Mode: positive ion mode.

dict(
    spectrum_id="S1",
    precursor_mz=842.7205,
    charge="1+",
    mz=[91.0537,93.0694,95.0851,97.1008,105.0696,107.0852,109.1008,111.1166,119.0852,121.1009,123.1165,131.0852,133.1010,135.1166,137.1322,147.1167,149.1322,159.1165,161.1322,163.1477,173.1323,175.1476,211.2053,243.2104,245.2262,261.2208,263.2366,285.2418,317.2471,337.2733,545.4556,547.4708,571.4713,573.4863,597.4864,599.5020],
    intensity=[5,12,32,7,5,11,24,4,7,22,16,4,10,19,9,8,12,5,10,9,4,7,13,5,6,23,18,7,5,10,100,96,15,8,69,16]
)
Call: [M+NH4]+ of TG 50:5, C53H92O6 (rule-based lipid annotation). Sum composition; the individual chains are not resolved. Retention 26.3 min.
Assigned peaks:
- 599.5020 = C39H67O4+
- 597.4864 = C39H65O4+
- 573.4863 = C37H65O4+
- 571.4713 = C37H63O4+
- 547.4708 = C35H63O4+
- 545.4556 = C35H61O4+
- 337.2733 = C21H37O3+
- 317.2471 = C21H33O2+
- 285.2418 = C17H33O3+
- 263.2366 = C18H31O+
- 261.2208 = C18H29O+
- 245.2262 = C18H29+
- 243.2104 = C18H27+
- 211.2053 = C14H27O+
- 175.1476 = C13H19+
- 173.1323 = C13H17+
- 163.1477 = C12H19+
- 161.1322 = C12H17+
- 159.1165 = C12H15+
- 149.1322 = C11H17+
- 147.1167 = C11H15+
- 137.1322 = C10H17+
- 135.1166 = C10H15+
- 133.1010 = C10H13+
- 131.0852 = C10H11+
- 123.1165 = C9H15+
- 121.1009 = C9H13+
- 119.0852 = C9H11+
- 111.1166 = C8H15+
- 109.1008 = C8H13+
- 107.0852 = C8H11+
- 105.0696 = C8H9+
- 97.1008 = C7H13+
- 95.0851 = C7H11+
- 93.0694 = C7H9+
- 91.0537 = C7H7+

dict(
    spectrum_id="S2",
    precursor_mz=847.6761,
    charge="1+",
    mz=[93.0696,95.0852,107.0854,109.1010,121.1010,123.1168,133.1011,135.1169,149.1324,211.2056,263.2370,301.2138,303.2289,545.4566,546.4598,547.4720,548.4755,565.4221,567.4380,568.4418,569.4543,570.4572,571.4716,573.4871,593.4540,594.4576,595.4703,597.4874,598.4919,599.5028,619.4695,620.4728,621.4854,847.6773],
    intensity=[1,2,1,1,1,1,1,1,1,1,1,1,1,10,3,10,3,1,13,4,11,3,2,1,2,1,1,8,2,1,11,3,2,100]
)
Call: Ion C53H92NaO6+, likely [M+Na]+ of C53H92O6; structure open. Likely class: Glycerolipids. (p = 0.98). Retention 26.2 min.
Assigned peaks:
- 847.6773 = C53H92NaO6+ precursor
- 619.4695 = C39H64NaO4+
- 599.5028 = C39H67O4+
- 597.4874 = C39H65O4+
- 573.4871 = C37H65O4+
- 571.4716 = C37H63O4+
- 547.4720 = C35H63O4+
- 545.4566 = C35H61O4+
- 303.2289 = C18H32NaO2+
- 301.2138 = C18H30NaO2+
- 263.2370 = C18H31O+
- 211.2056 = C14H27O+
- 149.1324 = C11H17+
- 135.1169 = C10H15+
- 123.1168 = C9H15+
- 121.1010 = C9H13+
- 109.1010 = C8H13+
- 107.0854 = C8H11+
- 95.0852 = C7H11+
- 93.0696 = C7H9+

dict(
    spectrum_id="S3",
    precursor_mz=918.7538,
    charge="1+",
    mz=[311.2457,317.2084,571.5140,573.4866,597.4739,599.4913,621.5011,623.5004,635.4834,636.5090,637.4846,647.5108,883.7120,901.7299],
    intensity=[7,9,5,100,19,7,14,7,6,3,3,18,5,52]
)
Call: Ion C59H100NO6+, likely [M+NH4]+ of C59H96O6; structure open. (p = 0.94). Retention 26.4 min.
Assigned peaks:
- 883.7120 = C59H95O5+ (H2O + NH3 lost)
- 647.5108 = C39H69NO6+•
- 623.5004 = C41H67O4+
- 597.4739 = C38H63NO4+•
- 573.4866 = C37H65O4+

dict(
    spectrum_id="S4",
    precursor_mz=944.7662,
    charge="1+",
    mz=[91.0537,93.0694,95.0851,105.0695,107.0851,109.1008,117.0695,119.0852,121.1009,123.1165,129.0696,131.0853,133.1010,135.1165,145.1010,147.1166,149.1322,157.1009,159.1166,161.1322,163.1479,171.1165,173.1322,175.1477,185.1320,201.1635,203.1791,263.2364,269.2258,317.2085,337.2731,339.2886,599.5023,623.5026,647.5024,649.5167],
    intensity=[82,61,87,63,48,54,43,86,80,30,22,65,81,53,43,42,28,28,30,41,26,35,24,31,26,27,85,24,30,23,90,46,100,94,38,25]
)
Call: triacylglycerol; TG 58:10; C61H98O6; [M+NH4]+. Retention 26.6 min.
Assigned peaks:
- 649.5167 = C43H69O4+
- 647.5024 = C43H67O4+
- 623.5026 = C41H67O4+
- 599.5023 = C39H67O4+
- 339.2886 = C21H39O3+
- 337.2731 = C21H37O3+
- 269.2258 = C20H29+
- 263.2364 = C18H31O+
- 203.1791 = C15H23+
- 201.1635 = C15H21+
- 185.1320 = C14H17+
- 175.1477 = C13H19+
- 173.1322 = C13H17+
- 171.1165 = C13H15+
- 163.1479 = C12H19+
- 161.1322 = C12H17+
- 159.1166 = C12H15+
- 157.1009 = C12H13+
- 149.1322 = C11H17+
- 147.1166 = C11H15+
- 145.1010 = C11H13+
- 135.1165 = C10H15+
- 133.1010 = C10H13+
- 131.0853 = C10H11+
- 129.0696 = C10H9+
- 123.1165 = C9H15+
- 121.1009 = C9H13+
- 119.0852 = C9H11+
- 117.0695 = C9H9+
- 109.1008 = C8H13+
- 107.0851 = C8H11+
- 105.0695 = C8H9+
- 95.0851 = C7H11+
- 93.0694 = C7H9+
- 91.0537 = C7H7+

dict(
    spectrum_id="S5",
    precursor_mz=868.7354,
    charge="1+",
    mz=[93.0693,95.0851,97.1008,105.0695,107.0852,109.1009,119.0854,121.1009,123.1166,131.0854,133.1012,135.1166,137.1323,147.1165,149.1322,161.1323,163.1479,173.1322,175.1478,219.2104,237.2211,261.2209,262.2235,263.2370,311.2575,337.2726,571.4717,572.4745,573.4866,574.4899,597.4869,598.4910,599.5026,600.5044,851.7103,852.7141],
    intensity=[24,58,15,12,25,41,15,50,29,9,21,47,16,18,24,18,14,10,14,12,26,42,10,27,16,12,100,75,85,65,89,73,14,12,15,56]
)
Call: triacylglycerol; TG 52:6; C55H94O6; [M+NH4]+. Sum composition; the individual chains are not resolved. Retention 26.2 min.
Assigned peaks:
- 851.7103 = C55H95O6+ (NH3 lost)
- 599.5026 = C39H67O4+
- 597.4869 = C39H65O4+
- 573.4866 = C37H65O4+
- 571.4717 = C37H63O4+
- 337.2726 = C21H37O3+
- 311.2575 = C19H35O3+
- 263.2370 = C18H31O+
- 261.2209 = C18H29O+
- 237.2211 = C16H29O+
- 219.2104 = C16H27+
- 175.1478 = C13H19+
- 173.1322 = C13H17+
- 163.1479 = C12H19+
- 161.1323 = C12H17+
- 149.1322 = C11H17+
- 147.1165 = C11H15+
- 137.1323 = C10H17+
- 135.1166 = C10H15+
- 133.1012 = C10H13+
- 131.0854 = C10H11+
- 123.1166 = C9H15+
- 121.1009 = C9H13+
- 119.0854 = C9H11+
- 109.1009 = C8H13+
- 107.0852 = C8H11+
- 105.0695 = C8H9+
- 97.1008 = C7H13+
- 95.0851 = C7H11+
- 93.0693 = C7H9+

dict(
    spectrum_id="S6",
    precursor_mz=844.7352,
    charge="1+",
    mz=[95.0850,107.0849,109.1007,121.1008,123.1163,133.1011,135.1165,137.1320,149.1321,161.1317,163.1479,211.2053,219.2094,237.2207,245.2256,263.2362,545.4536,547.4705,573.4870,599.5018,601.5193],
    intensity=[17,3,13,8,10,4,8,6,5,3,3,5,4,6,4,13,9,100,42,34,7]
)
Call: Lipid: TG 50:4 (C53H94O6, [M+NH4]+). Only the total of carbons and double bonds is known. Retention 26.6 min.
Assigned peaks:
- 601.5193 = C39H69O4+
- 599.5018 = C39H67O4+
- 573.4870 = C37H65O4+
- 547.4705 = C35H63O4+
- 545.4536 = C35H61O4+
- 263.2362 = C18H31O+
- 245.2256 = C18H29+
- 237.2207 = C16H29O+
- 211.2053 = C14H27O+
- 149.1321 = C11H17+
- 137.1320 = C10H17+
- 135.1165 = C10H15+
- 133.1011 = C10H13+
- 123.1163 = C9H15+
- 121.1008 = C9H13+
- 109.1007 = C8H13+
- 95.0850 = C7H11+

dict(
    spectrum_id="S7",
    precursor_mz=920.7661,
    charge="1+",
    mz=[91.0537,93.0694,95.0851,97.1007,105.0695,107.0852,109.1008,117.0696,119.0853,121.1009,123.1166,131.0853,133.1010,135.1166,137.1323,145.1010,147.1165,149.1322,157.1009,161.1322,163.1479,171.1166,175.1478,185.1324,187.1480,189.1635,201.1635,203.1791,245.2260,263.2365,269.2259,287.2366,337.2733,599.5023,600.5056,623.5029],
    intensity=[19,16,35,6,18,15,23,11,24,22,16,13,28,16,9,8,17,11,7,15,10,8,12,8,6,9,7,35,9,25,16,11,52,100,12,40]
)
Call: Lipid: TG 56:8 (C59H98O6, [M+NH4]+). Retention 26.6 min.
Assigned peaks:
- 623.5029 = C41H67O4+
- 599.5023 = C39H67O4+
- 337.2733 = C21H37O3+
- 287.2366 = C20H31O+
- 269.2259 = C20H29+
- 263.2365 = C18H31O+
- 245.2260 = C18H29+
- 203.1791 = C15H23+
- 201.1635 = C15H21+
- 189.1635 = C14H21+
- 187.1480 = C14H19+
- 185.1324 = C14H17+
- 175.1478 = C13H19+
- 171.1166 = C13H15+
- 163.1479 = C12H19+
- 161.1322 = C12H17+
- 157.1009 = C12H13+
- 149.1322 = C11H17+
- 147.1165 = C11H15+
- 145.1010 = C11H13+
- 137.1323 = C10H17+
- 135.1166 = C10H15+
- 133.1010 = C10H13+
- 131.0853 = C10H11+
- 123.1166 = C9H15+
- 121.1009 = C9H13+
- 119.0853 = C9H11+
- 117.0696 = C9H9+
- 109.1008 = C8H13+
- 107.0852 = C8H11+
- 105.0695 = C8H9+
- 97.1007 = C7H13+
- 95.0851 = C7H11+
- 93.0694 = C7H9+
- 91.0537 = C7H7+

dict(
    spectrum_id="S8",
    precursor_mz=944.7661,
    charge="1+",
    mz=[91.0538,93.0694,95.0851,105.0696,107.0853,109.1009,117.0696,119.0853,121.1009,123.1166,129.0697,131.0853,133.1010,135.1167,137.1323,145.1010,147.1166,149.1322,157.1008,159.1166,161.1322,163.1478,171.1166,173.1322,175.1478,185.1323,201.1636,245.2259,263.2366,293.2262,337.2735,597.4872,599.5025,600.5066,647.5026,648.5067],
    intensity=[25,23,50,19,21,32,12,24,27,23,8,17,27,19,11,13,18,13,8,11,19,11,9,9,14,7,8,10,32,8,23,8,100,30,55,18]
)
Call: Lipid: TG 58:10 (C61H98O6, [M+NH4]+). Sum composition; the individual chains are not resolved. Retention 26.4 min.
Assigned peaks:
- 647.5026 = C43H67O4+
- 599.5025 = C39H67O4+
- 597.4872 = C39H65O4+
- 337.2735 = C21H37O3+
- 293.2262 = C22H29+
- 263.2366 = C18H31O+
- 245.2259 = C18H29+
- 201.1636 = C15H21+
- 185.1323 = C14H17+
- 175.1478 = C13H19+
- 173.1322 = C13H17+
- 171.1166 = C13H15+
- 163.1478 = C12H19+
- 161.1322 = C12H17+
- 159.1166 = C12H15+
- 157.1008 = C12H13+
- 149.1322 = C11H17+
- 147.1166 = C11H15+
- 145.1010 = C11H13+
- 137.1323 = C10H17+
- 135.1167 = C10H15+
- 133.1010 = C10H13+
- 131.0853 = C10H11+
- 129.0697 = C10H9+
- 123.1166 = C9H15+
- 121.1009 = C9H13+
- 119.0853 = C9H11+
- 117.0696 = C9H9+
- 109.1009 = C8H13+
- 107.0853 = C8H11+
- 105.0696 = C8H9+
- 95.0851 = C7H11+
- 93.0694 = C7H9+
- 91.0538 = C7H7+

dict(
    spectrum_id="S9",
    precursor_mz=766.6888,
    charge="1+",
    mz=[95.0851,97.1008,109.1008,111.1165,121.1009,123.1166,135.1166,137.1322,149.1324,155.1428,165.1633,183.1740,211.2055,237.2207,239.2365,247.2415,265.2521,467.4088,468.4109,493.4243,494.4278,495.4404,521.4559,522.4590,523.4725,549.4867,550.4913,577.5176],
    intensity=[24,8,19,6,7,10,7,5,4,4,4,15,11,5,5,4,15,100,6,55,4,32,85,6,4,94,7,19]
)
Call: triacylglycerol; TG 44:1; C47H88O6; [M+NH4]+. Sum composition; the individual chains are not resolved. Retention 26.5 min.
Assigned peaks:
- 577.5176 = C37H69O4+ (C10H23NO2 lost)
- 549.4867 = C35H65O4+
- 521.4559 = C33H61O4+
- 495.4404 = C31H59O4+
- 493.4243 = C31H57O4+
- 467.4088 = C29H55O4+
- 265.2521 = C18H33O+
- 247.2415 = C18H31+
- 239.2365 = C16H31O+
- 237.2207 = C16H29O+
- 211.2055 = C14H27O+
- 183.1740 = C12H23O+
- 155.1428 = C10H19O+
- 137.1322 = C10H17+
- 135.1166 = C10H15+
- 123.1166 = C9H15+
- 121.1009 = C9H13+
- 111.1165 = C8H15+
- 109.1008 = C8H13+
- 97.1008 = C7H13+
- 95.0851 = C7H11+

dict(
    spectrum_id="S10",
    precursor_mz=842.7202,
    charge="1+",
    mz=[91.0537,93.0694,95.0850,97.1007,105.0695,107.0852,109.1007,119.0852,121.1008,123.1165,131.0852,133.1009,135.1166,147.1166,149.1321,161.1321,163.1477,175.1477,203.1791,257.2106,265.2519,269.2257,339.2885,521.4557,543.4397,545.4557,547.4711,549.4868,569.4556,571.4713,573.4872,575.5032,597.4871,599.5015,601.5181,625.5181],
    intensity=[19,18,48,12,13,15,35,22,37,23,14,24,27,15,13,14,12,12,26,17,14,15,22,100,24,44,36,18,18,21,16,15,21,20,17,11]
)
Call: [M+NH4]+ of TG 50:5, C53H92O6 (rule-based lipid annotation). Retention 26.4 min.
Assigned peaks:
- 625.5181 = C41H69O4+
- 601.5181 = C39H69O4+
- 599.5015 = C39H67O4+
- 597.4871 = C39H65O4+
- 575.5032 = C37H67O4+
- 573.4872 = C37H65O4+
- 571.4713 = C37H63O4+
- 569.4556 = C37H61O4+
- 549.4868 = C35H65O4+
- 547.4711 = C35H63O4+
- 545.4557 = C35H61O4+
- 543.4397 = C35H59O4+
- 521.4557 = C33H61O4+
- 339.2885 = C21H39O3+
- 269.2257 = C20H29+
- 265.2519 = C18H33O+
- 257.2106 = C15H29O3+
- 203.1791 = C15H23+
- 175.1477 = C13H19+
- 163.1477 = C12H19+
- 161.1321 = C12H17+
- 149.1321 = C11H17+
- 147.1166 = C11H15+
- 135.1166 = C10H15+
- 133.1009 = C10H13+
- 131.0852 = C10H11+
- 123.1165 = C9H15+
- 121.1008 = C9H13+
- 119.0852 = C9H11+
- 109.1007 = C8H13+
- 107.0852 = C8H11+
- 105.0695 = C8H9+
- 97.1007 = C7H13+
- 95.0850 = C7H11+
- 93.0694 = C7H9+
- 91.0537 = C7H7+

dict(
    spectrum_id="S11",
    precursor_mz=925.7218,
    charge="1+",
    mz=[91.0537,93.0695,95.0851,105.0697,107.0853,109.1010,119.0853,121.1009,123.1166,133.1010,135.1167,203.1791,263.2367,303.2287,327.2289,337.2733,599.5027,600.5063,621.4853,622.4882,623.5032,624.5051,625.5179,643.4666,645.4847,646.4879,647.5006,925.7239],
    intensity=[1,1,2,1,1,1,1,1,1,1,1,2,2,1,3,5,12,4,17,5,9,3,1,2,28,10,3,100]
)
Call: Ion C59H98NaO6+, likely [M+Na]+ of C59H98O6; structure open. Likely class: Glycerolipids. (p = 0.95). Retention 26.6 min.
Assigned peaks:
- 925.7239 = C59H98NaO6+ precursor
- 643.4666 = C41H64NaO4+
- 623.5032 = C41H67O4+
- 599.5027 = C39H67O4+
- 337.2733 = C21H37O3+
- 327.2289 = C20H32NaO2+
- 263.2367 = C18H31O+
- 203.1791 = C15H23+
- 133.1010 = C10H13+
- 123.1166 = C9H15+
- 121.1009 = C9H13+
- 119.0853 = C9H11+
- 109.1010 = C8H13+
- 95.0851 = C7H11+

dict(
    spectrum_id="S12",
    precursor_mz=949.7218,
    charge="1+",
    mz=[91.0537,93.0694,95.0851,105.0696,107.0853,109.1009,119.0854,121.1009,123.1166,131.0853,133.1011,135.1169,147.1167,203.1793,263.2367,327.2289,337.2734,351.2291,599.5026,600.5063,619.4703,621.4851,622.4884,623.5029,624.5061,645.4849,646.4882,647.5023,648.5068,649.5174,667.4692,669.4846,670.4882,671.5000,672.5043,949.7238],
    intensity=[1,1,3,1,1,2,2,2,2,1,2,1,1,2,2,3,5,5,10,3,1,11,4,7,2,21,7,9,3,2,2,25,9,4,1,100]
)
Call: Best ion formula, uncertain: C61H98NaO6+. Retention 26.4 min.
Assigned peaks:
- 949.7238 = C61H98NaO6+ precursor
- 647.5023 = C43H67O4+
- 623.5029 = C41H67O4+
- 599.5026 = C39H67O4+
- 351.2291 = C22H32NaO2+
- 337.2734 = C21H37O3+
- 327.2289 = C20H32NaO2+
- 263.2367 = C18H31O+
- 203.1793 = C15H23+
- 147.1167 = C11H15+
- 135.1169 = C10H15+
- 133.1011 = C10H13+
- 131.0853 = C10H11+
- 123.1166 = C9H15+
- 121.1009 = C9H13+
- 119.0854 = C9H11+
- 109.1009 = C8H13+
- 107.0853 = C8H11+
- 105.0696 = C8H9+
- 95.0851 = C7H11+
- 93.0694 = C7H9+
- 91.0537 = C7H7+

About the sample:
Sample origin: Homo sapiens
Acquired on: LTQ Velos ETD
Study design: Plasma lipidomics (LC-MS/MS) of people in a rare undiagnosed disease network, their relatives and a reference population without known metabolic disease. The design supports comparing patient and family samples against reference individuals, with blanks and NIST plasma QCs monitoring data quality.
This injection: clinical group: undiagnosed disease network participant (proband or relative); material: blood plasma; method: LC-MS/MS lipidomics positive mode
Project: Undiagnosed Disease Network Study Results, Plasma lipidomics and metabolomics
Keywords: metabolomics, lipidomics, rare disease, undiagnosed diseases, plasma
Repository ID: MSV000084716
